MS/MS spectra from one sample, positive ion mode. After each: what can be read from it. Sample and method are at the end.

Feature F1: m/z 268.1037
strong (>30%): 136.061 [C5H6N5+] 137.045 [C5H5N4O+]
medium (5-30%): 199.105 137.064 225.046 130.089 209.107 205.026 113.058 119.041 116.942 211.141 200.145 243.055
Interpretation: Composition C10H14N5O4+; not identified further. Eluted at 49 s.
Ranked candidates for C10H13N5O4 [M+H]+: Adenosine, Nc1ncnc2c1ncn2C1OC(CO)C(O)C1O (0.12); 2-(hydroxymethyl)-5-(2-imino-1H-purin-9-yl)oxolane-3,4-diol, N=c1nc2c(c[nH]1)ncn2C1OC(CO)C(O)C1O (0.05); other (0.83)

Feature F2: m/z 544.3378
strong (>30%): 184.072
medium (5-30%): 185.075 146.980 337.275 [C21H37O3+] 104.107 [C5H14NO+] 484.248 483.246 544.335 [precursor] 542.323
weak (<5%): 124.999 [C2H6O4P+] 512.748 258.004 235.002 455.181
Interpretation: Likely formula C28H50NO7P ([M+H]+, ion C28H51NO7P+). Eluted at 390 s.

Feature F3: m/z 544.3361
strong (>30%): 184.073 339.289 146.982 [C2H5NaO4P+] 485.266 [C23H43NaO7P+]
medium (5-30%): 544.337 [precursor] 340.293 104.108 486.265 125.000 185.075 265.253 [C18H33O+] 109.103 135.124 240.100
Interpretation: Composition C26H52NNaO7P+; not identified further. Class: Glycerophospholipids. Eluted at 415 s.

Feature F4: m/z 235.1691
strong (>30%): 235.168 [precursor] 179.106 [C11H15O2+]
medium (5-30%): 180.109 105.071 [C8H9+] 107.051 163.075 [C10H11O2+] 149.098 123.044 [C7H7O2+]
weak (<5%): 219.137 [C14H19O2+] 205.128 191.108 147.078 106.070 179.871
Interpretation: Likely formula C15H22O2 ([M+H]+, ion C15H23O2+). Eluted at 416 s.

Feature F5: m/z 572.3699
strong (>30%): 184.073
medium (5-30%): 572.365 [precursor] 104.108 [C5H14NO+] 185.074 554.366 511.279
weak (<5%): 146.981 258.113 [C15H16NO3+] 125.002 389.307 303.149 412.965 250.231 481.784
Interpretation: Lipid LPC 22:4 (C30H54NO7P, [M+H]+); chains and positions are not fixed. Eluted at 435 s.

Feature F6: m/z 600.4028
strong (>30%): 184.073 600.403 [precursor]
medium (5-30%): 104.106 [C5H14NO+] 450.851 119.087 273.978 583.402 105.113 123.114 199.097 [C10H15O4+] 582.397 353.080 544.902 159.112
Interpretation: LPC 24:4, C32H58NO7P, [M+H]+; lysophosphatidylcholine by its class-specific fragments. Eluted at 475 s.

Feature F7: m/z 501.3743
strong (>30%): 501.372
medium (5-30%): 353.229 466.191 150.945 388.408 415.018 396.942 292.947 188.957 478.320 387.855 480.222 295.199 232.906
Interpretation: Not annotated. Eluted at 527 s.

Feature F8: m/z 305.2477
strong (>30%): 147.117 [C11H15+] 131.085 [C10H11+] 135.116 [C10H15+] 119.086 [C9H11+] 105.070 [C8H9+] 133.102 [C10H13+] 121.101 [C9H13+] 161.132 [C12H17+] 171.116 107.087 185.133 305.249 [precursor] 145.100 [C11H13+] 163.148 [C12H19+]
Interpretation: Composition C20H33O2+; not identified further. Eluted at 557 s.

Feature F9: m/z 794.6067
strong (>30%): 184.072
medium (5-30%): 794.599 [precursor] 607.556 627.525 185.073 265.159 [C19H21O+] 504.351 606.553 [C35H77NO4P+] 605.535 195.006 337.292 412.871 208.004 632.595 [C41H78NO3+]
Interpretation: Level 3: PC O-38:5 | C46H84NO7P | [M+H]+. Sum composition; the individual chains are not resolved. Eluted at 660 s.

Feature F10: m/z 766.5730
strong (>30%): 184.072
medium (5-30%): 766.569 [precursor] 185.076
weak (<5%): 186.078 392.317 [C24H42NO3+] 764.612 164.004 764.542 586.520 125.000 186.057 763.617 583.464 250.165
Interpretation: ether phosphatidylcholine; PC O-36:5; C44H80NO7P; [M+H]+. Eluted at 768 s.

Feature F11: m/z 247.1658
strong (>30%): 124.087 [C6H10N3+] 148.086 [C8H10N3+]
medium (5-30%): 107.060 [C6H7N2+] 165.110 122.104 191.104 [C8H11N6+] 117.041 189.153 204.126 116.052 205.105 113.034 190.121 195.866
Interpretation: Composition C12H19N6+; not identified further. Eluted at 897 s.

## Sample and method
Source: Homo sapiens
Instrument: maXis
Preparation in this study: 2013 protocol into aqueous and organic fractions; UPLC-QTOF MS on a maXis instrument.
This injection: material: gastrointestinal mucosal biopsy or stool; method: organic extract, maXis
Project: Human dataset
